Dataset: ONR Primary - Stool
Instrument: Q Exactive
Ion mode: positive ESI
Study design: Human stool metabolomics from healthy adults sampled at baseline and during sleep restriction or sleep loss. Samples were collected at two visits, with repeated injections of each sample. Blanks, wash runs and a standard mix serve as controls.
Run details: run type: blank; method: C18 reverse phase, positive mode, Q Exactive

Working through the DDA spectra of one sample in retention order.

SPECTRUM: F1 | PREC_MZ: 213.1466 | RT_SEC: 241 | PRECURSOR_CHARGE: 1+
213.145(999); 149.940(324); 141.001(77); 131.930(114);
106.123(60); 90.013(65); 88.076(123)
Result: Not annotated.

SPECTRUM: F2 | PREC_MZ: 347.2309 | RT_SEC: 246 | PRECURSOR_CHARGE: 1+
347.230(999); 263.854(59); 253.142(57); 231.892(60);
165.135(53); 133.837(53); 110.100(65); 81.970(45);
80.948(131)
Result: Unassigned.

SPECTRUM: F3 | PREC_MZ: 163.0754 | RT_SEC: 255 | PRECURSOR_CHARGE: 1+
163.075(231) "precursor"; 140.030(85); 139.982(102); 131.974(53);
113.964(111); 105.034(999) "C7H5O+ (loss of C3H6O)"
Result: Ion formula C10H11O2+; adduct and structure open.
Possible structures (probability): 5% 3-hydroxypropyl benzoate, O=C(OCCCO)c1ccccc1 as [M+H-H2O]+ | 5% Benzoylacetone, CC(=O)CC(=O)c1ccccc1 as [M+H]+ | 4% Allyl benzoate, C=CCOC(=O)c1ccccc1 as [M+H]+ | 86% none of these

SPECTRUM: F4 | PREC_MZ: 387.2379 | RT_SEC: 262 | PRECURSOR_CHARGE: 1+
387.239(201) "precursor"; 250.984(51); 227.128(80) "C12H19O4+"; 189.112(441) "C9H17O4+";
153.091(60) "C9H13O2+"; 126.100(49); 125.096(999) "C8H13O+"; 107.085(259) "C8H11+";
98.117(40); 97.101(848) "C7H13+"; 83.086(231) "C6H11+"; 81.070(55) "C6H9+";
79.054(95) "C6H7+"; 69.070(55) "C5H9+"; 67.055(92) "C5H7+"; 60.070(41);
55.055(290) "C4H7+"
Result: Ion formula C20H35O7+; adduct and structure open.

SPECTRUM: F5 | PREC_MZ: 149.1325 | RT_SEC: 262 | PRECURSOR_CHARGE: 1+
149.133(999) "precursor"; 131.032(22); 121.101(187) "C9H13+ (loss of C2H4)"; 121.028(52);
107.086(395) "C8H11+ (loss of C3H6)"; 95.085(46) "C7H11+ (loss of C4H6)"; 93.070(502) "C7H9+ (loss of C4H8)"; 91.054(26) "C7H7+ (loss of C4H10)";
83.086(24) "C6H11+ (loss of C5H6)"; 81.070(399) "C6H9+ (loss of C5H8)"; 79.054(149) "C6H7+ (loss of C5H10)"; 69.070(65) "C5H9+ (loss of C6H8)";
67.055(165) "C5H7+ (loss of C6H10)"
Result: Ion formula C11H17+; adduct and structure open.
